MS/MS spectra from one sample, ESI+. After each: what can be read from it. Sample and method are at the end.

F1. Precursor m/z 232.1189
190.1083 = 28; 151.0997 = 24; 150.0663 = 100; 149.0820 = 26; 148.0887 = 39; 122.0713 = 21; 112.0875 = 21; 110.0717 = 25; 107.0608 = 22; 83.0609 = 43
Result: Composition C11H14N5O+; not identified further. This ion alone may not settle the call. Estimated probability 0.91. Eluted at 6.3 min.
Peaks: m/z 190.1083 C9H12N5+ (C2H2O lost); m/z 151.0997 C9H13NO+•; m/z 150.0663 C7H8N3O+ (C4H6N2 lost); m/z 149.0820 C7H9N4+ (C4H5NO lost); m/z 122.0713 C6H8N3+ (C5H6N2O lost); m/z 112.0875 C5H10N3+ (C6H4N2O lost); m/z 110.0717 C5H8N3+ (C6H6N2O lost); m/z 107.0608 C6H7N2+ (C5H7N3O lost); m/z 83.0609 C4H7N2+ (C7H7N3O lost)

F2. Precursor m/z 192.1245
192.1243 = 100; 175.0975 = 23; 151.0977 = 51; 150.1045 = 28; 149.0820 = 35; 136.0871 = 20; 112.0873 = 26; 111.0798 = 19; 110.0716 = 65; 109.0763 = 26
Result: Composition C9H14N5+; not identified further. Estimated probability 0.96. Eluted at 6.3 min.
Peaks: m/z 192.1243 C9H14N5+ (precursor); m/z 175.0975 C9H11N4+ (NH3 lost); m/z 151.0977 C7H11N4+ (C2H3N lost); m/z 149.0820 C7H9N4+ (C2H5N lost); m/z 136.0871 C7H10N3+ (C2H4N2 lost); m/z 112.0873 C5H10N3+ (C4H4N2 lost); m/z 110.0716 C5H8N3+ (C4H6N2 lost); m/z 109.0763 C6H9N2+ (C3H5N3 lost)

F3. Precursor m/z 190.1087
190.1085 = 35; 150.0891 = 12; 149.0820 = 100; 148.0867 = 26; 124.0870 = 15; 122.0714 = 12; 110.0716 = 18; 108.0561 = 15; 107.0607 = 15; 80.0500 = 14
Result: Composition C9H12N5+; not identified further. Estimated probability 0.97. Eluted at 6.3 min.
Peaks: m/z 190.1085 C9H12N5+ (precursor); m/z 149.0820 C7H9N4+ (C2H3N lost); m/z 148.0867 C8H10N3+ (CH2N2 lost); m/z 124.0870 C6H10N3+ (C3H2N2 lost); m/z 122.0714 C6H8N3+ (C3H4N2 lost); m/z 110.0716 C5H8N3+ (C4H4N2 lost); m/z 108.0561 C5H6N3+ (C4H6N2 lost); m/z 107.0607 C6H7N2+ (C3H5N3 lost); m/z 80.0500 C5H6N+ (C4H6N4 lost)

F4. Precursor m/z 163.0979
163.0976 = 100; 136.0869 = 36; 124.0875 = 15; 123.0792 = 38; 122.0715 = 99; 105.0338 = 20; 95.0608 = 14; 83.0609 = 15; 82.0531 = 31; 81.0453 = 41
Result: Composition C8H11N4+; not identified further. Estimated probability 1.00. Eluted at 6.3 min.
Peaks: m/z 163.0976 C8H11N4+ (precursor); m/z 136.0869 C7H10N3+ (HCN lost); m/z 124.0875 C6H10N3+ (C2HN lost); m/z 122.0715 C6H8N3+ (C2H3N lost); m/z 95.0608 C5H7N2+ (C3H4N2 lost); m/z 83.0609 C4H7N2+ (C4H4N2 lost); m/z 81.0453 C4H5N2+ (C4H6N2 lost)

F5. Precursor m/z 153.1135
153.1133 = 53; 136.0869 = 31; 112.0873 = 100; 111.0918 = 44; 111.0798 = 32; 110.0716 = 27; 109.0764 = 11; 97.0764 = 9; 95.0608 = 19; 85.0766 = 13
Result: Composition C7H13N4+; not identified further. Estimated probability 1.00. Eluted at 6.4 min.
Peaks: m/z 153.1133 C7H13N4+ (precursor); m/z 136.0869 C7H10N3+ (NH3 lost); m/z 112.0873 C5H10N3+ (C2H3N lost); m/z 111.0918 C6H11N2+ (CH2N2 lost); m/z 110.0716 C5H8N3+ (C2H5N lost); m/z 109.0764 C6H9N2+ (CH4N2 lost); m/z 97.0764 C5H9N2+ (C2H4N2 lost); m/z 95.0608 C5H7N2+ (C2H6N2 lost); m/z 85.0766 C4H9N2+ (C3H4N2 lost)

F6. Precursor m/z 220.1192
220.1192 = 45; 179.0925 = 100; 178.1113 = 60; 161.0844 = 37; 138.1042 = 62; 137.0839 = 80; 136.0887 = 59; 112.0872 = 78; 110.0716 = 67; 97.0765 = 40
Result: Ion formula probably C10H14N5O+. Estimated probability 0.69. Eluted at 6.4 min.
Peaks: m/z 220.1192 C10H14N5O+ (precursor); m/z 179.0925 C8H11N4O+ (C2H3N lost); m/z 137.0839 C8H11NO+•; m/z 112.0872 C5H10N3+ (C5H4N2O lost); m/z 110.0716 C5H8N3+ (C5H6N2O lost); m/z 97.0765 C5H9N2+ (C5H5N3O lost)

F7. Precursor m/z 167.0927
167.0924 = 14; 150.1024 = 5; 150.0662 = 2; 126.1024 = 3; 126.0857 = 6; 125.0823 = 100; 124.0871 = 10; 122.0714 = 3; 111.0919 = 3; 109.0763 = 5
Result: Likely formula C7H10N4O ([M+H]+, ion C7H11N4O+). Class: Organonitrogen compounds. Estimated probability 0.95. Eluted at 6.4 min.
Ranked candidates for C7H10N4O [M+H]+: 6% CC(=O)Nc1nc(C)nc(C)n1 (in silico); 5% CC(=O)Nc1nnc(C)c(C)n1 (in silico); 4% N-[6-(methylamino)pyrimidin-4-yl]acetamide, CNc1cc(NC(C)=O)ncn1; 85% something else
Peaks: m/z 167.0924 C7H11N4O+ (precursor); m/z 125.0823 C5H9N4+ (C2H2O lost); m/z 124.0871 C6H10N3+ (HNCO lost); m/z 109.0763 C6H9N2+ (CH2N2O lost)

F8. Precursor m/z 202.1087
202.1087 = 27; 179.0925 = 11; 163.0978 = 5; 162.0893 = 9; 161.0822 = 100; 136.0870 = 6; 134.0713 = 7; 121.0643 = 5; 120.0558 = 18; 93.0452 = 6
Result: Composition C10H12N5+; not identified further. Estimated probability 0.99. Eluted at 6.4 min.
Peaks: m/z 202.1087 C10H12N5+ (precursor); m/z 163.0978 C8H11N4+ (C2HN lost); m/z 161.0822 C8H9N4+ (C2H3N lost); m/z 136.0870 C7H10N3+ (C3H2N2 lost); m/z 134.0713 C7H8N3+ (C3H4N2 lost); m/z 120.0558 C6H6N3+ (C4H6N2 lost); m/z 93.0452 C5H5N2+ (C5H7N3 lost)

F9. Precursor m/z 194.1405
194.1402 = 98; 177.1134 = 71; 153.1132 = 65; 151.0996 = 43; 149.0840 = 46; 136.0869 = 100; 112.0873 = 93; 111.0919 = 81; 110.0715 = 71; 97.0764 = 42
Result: Composition C9H16N5+; not identified further. Estimated probability 0.99. Eluted at 6.4 min.
Peaks: m/z 194.1402 C9H16N5+ (precursor); m/z 153.1132 C7H13N4+ (C2H3N lost); m/z 136.0869 C7H10N3+ (C2H6N2 lost); m/z 112.0873 C5H10N3+ (C4H6N2 lost); m/z 111.0919 C6H11N2+ (C3H5N3 lost); m/z 110.0715 C5H8N3+ (C4H8N2 lost); m/z 97.0764 C5H9N2+ (C4H7N3 lost)

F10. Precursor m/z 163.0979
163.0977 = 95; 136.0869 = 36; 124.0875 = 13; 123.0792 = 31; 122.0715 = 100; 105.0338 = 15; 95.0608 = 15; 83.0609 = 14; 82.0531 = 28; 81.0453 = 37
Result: Composition C8H11N4+; not identified further. Estimated probability 1.00. Eluted at 6.4 min.
Peaks: m/z 163.0977 C8H11N4+ (precursor); m/z 136.0869 C7H10N3+ (HCN lost); m/z 124.0875 C6H10N3+ (C2HN lost); m/z 122.0715 C6H8N3+ (C2H3N lost); m/z 95.0608 C5H7N2+ (C3H4N2 lost); m/z 83.0609 C4H7N2+ (C4H4N2 lost); m/z 81.0453 C4H5N2+ (C4H6N2 lost)

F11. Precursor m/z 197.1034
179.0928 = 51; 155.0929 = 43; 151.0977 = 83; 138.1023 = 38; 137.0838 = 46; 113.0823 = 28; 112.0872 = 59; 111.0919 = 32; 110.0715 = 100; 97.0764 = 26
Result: Likely formula C8H12N4O2 ([M+H]+, ion C8H13N4O2+). Estimated probability 0.83. Eluted at 6.5 min.
Ranked candidates for C8H12N4O2 [M+H]+: 9% 2-acetamido-3-(1H-imidazol-5-yl)propanamide, CC(=O)NC(Cc1cnc[nH]1)C(N)=O; 6% N-acetyl-2-amino-3-(1H-imidazol-5-yl)propanamide, CC(=O)NC(=O)C(N)Cc1cnc[nH]1; 3% CC(=N)NC(Cc1cnc[nH]1)C(=O)O (in silico); 82% something else
Peaks: m/z 179.0928 C8H11N4O+ (H2O lost); m/z 155.0929 C6H11N4O+ (C2H2O lost); m/z 151.0977 C7H11N4+ (CH2O2 lost); m/z 138.1023 C7H12N3+ (CHNO2 lost); m/z 113.0823 C4H9N4+ (C4H4O2 lost); m/z 112.0872 C5H10N3+ (C3H3NO2 lost); m/z 111.0919 C6H11N2+ (C2H2N2O2 lost); m/z 110.0715 C5H8N3+ (C3H5NO2 lost); m/z 97.0764 C5H9N2+ (C3H4N2O2 lost)

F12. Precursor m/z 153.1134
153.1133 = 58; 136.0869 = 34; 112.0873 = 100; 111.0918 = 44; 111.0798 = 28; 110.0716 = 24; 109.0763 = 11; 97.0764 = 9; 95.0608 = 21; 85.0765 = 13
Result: Composition C7H13N4+; not identified further. Estimated probability 1.00. Eluted at 6.5 min.
Peaks: m/z 153.1133 C7H13N4+ (precursor); m/z 136.0869 C7H10N3+ (NH3 lost); m/z 112.0873 C5H10N3+ (C2H3N lost); m/z 111.0918 C6H11N2+ (CH2N2 lost); m/z 110.0716 C5H8N3+ (C2H5N lost); m/z 109.0763 C6H9N2+ (CH4N2 lost); m/z 97.0764 C5H9N2+ (C2H4N2 lost); m/z 95.0608 C5H7N2+ (C2H6N2 lost); m/z 85.0765 C4H9N2+ (C3H4N2 lost)

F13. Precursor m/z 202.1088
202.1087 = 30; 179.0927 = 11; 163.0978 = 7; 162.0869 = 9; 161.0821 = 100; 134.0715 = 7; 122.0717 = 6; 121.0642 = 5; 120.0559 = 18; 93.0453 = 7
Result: Composition C10H12N5+; not identified further. Estimated probability 0.99. Eluted at 6.5 min.
Peaks: m/z 202.1087 C10H12N5+ (precursor); m/z 163.0978 C8H11N4+ (C2HN lost); m/z 161.0821 C8H9N4+ (C2H3N lost); m/z 134.0715 C7H8N3+ (C3H4N2 lost); m/z 122.0717 C6H8N3+ (C4H4N2 lost); m/z 120.0559 C6H6N3+ (C4H6N2 lost); m/z 93.0453 C5H5N2+ (C5H7N3 lost)

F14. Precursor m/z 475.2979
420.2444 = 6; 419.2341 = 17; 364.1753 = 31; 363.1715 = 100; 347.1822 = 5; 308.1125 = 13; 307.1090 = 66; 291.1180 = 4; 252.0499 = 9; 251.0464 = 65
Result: Likely formula C28H43O4P ([M+H]+, ion C28H44O4P+). Class: Organic phosphoric acids and derivatives. Estimated probability 0.90. Eluted at 6.5 min.
Ranked candidates for C28H43O4P [M+H]+: 30% bis(2,4-ditert-butylphenyl) hydrogen phosphate, CC(C)(C)c1ccc(OP(=O)(O)Oc2ccc(C(C)(C)C)cc2C(C)(C)C)c(C(C)(C)C)c1; 7% bis(2,6-ditert-butylphenyl) hydrogen phosphate, CC(C)(C)c1cccc(C(C)(C)C)c1OP(=O)(O)Oc1c(C(C)(C)C)cccc1C(C)(C)C; 4% CC(C)(C)CC(C)(C)c1ccc(OP(=O)(O)Oc2ccc(C(C)(C)CC(C)(C)C)cc2)cc1; 3% bis(3,5-ditert-butylphenyl) hydrogen phosphate, CC(C)(C)c1cc(OP(=O)(O)Oc2cc(C(C)(C)C)cc(C(C)(C)C)c2)cc(C(C)(C)C)c1; 56% something else
Peaks: m/z 419.2341 C24H36O4P+ (C4H8 lost); m/z 363.1715 C20H28O4P+ (C8H16 lost); m/z 307.1090 C16H20O4P+ (C12H24 lost); m/z 251.0464 C12H12O4P+

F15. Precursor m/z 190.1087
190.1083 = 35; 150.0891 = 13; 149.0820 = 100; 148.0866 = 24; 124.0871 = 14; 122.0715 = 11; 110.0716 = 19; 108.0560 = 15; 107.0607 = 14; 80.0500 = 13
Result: Composition C9H12N5+; not identified further. Estimated probability 0.97. Eluted at 6.5 min.
Peaks: m/z 190.1083 C9H12N5+ (precursor); m/z 150.0891 C7H10N4+•; m/z 149.0820 C7H9N4+ (C2H3N lost); m/z 148.0866 C8H10N3+ (CH2N2 lost); m/z 124.0871 C6H10N3+ (C3H2N2 lost); m/z 122.0715 C6H8N3+ (C3H4N2 lost); m/z 110.0716 C5H8N3+ (C4H4N2 lost); m/z 108.0560 C5H6N3+ (C4H6N2 lost); m/z 107.0607 C6H7N2+ (C3H5N3 lost); m/z 80.0500 C5H6N+ (C4H6N4 lost)

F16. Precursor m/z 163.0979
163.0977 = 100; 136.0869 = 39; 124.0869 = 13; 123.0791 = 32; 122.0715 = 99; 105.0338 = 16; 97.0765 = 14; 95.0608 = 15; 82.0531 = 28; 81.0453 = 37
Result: Composition C8H11N4+; not identified further. Estimated probability 1.00. Eluted at 6.5 min.
Peaks: m/z 163.0977 C8H11N4+ (precursor); m/z 136.0869 C7H10N3+ (HCN lost); m/z 124.0869 C6H10N3+ (C2HN lost); m/z 122.0715 C6H8N3+ (C2H3N lost); m/z 97.0765 C5H9N2+ (C3H2N2 lost); m/z 95.0608 C5H7N2+ (C3H4N2 lost); m/z 81.0453 C4H5N2+ (C4H6N2 lost)

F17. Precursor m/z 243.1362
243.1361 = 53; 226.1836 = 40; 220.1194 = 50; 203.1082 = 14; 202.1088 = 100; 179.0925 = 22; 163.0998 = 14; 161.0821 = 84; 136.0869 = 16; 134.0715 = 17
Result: Composition C12H15N6+; not identified further. This ion alone may not settle the call. Estimated probability 0.93. Eluted at 6.6 min.
Peaks: m/z 243.1361 C12H15N6+ (precursor); m/z 202.1088 C10H12N5+ (C2H3N lost); m/z 161.0821 C8H9N4+ (C4H6N2 lost); m/z 136.0869 C7H10N3+ (C5H5N3 lost); m/z 134.0715 C7H8N3+ (C5H7N3 lost)

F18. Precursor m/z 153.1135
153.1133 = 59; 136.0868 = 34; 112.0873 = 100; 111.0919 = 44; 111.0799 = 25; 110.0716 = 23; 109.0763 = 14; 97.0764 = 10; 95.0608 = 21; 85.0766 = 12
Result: Composition C7H13N4+; not identified further. Estimated probability 1.00. Eluted at 6.6 min.
Peaks: m/z 153.1133 C7H13N4+ (precursor); m/z 136.0868 C7H10N3+ (NH3 lost); m/z 112.0873 C5H10N3+ (C2H3N lost); m/z 111.0919 C6H11N2+ (CH2N2 lost); m/z 110.0716 C5H8N3+ (C2H5N lost); m/z 109.0763 C6H9N2+ (CH4N2 lost); m/z 97.0764 C5H9N2+ (C2H4N2 lost); m/z 95.0608 C5H7N2+ (C2H6N2 lost); m/z 85.0766 C4H9N2+ (C3H4N2 lost)

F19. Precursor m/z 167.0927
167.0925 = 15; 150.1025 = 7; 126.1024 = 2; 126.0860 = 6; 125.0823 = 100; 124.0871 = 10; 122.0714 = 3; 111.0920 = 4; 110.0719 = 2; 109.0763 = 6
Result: Likely formula C7H10N4O ([M+H]+, ion C7H11N4O+). Class: Organonitrogen compounds. Estimated probability 0.95. Eluted at 6.6 min.
Ranked candidates for C7H10N4O [M+H]+: 6% CC(=O)Nc1nc(C)nc(C)n1 (in silico); 5% CC(=O)Nc1nnc(C)c(C)n1 (in silico); 4% N-[6-(methylamino)pyrimidin-4-yl]acetamide, CNc1cc(NC(C)=O)ncn1; 85% something else
Peaks: m/z 167.0925 C7H11N4O+ (precursor); m/z 125.0823 C5H9N4+ (C2H2O lost); m/z 124.0871 C6H10N3+ (HNCO lost); m/z 109.0763 C6H9N2+ (CH2N2O lost)

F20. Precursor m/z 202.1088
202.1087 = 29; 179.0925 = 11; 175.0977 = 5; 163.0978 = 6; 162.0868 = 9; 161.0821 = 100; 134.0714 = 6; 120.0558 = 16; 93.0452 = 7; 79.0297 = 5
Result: Composition C10H12N5+; not identified further. Estimated probability 0.99. Eluted at 6.6 min.
Peaks: m/z 202.1087 C10H12N5+ (precursor); m/z 175.0977 C9H11N4+ (HCN lost); m/z 163.0978 C8H11N4+ (C2HN lost); m/z 161.0821 C8H9N4+ (C2H3N lost); m/z 134.0714 C7H8N3+ (C3H4N2 lost); m/z 120.0558 C6H6N3+ (C4H6N2 lost); m/z 93.0452 C5H5N2+ (C5H7N3 lost); m/z 79.0297 C4H3N2+ (C6H9N3 lost)

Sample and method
Listed for the study as a whole: Homo sapiens, environmental samples
Acquired on: Orbitrap (Q-Exactive)
Study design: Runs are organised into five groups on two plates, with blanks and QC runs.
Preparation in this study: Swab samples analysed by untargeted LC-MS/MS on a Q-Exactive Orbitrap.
Sample: material: swab
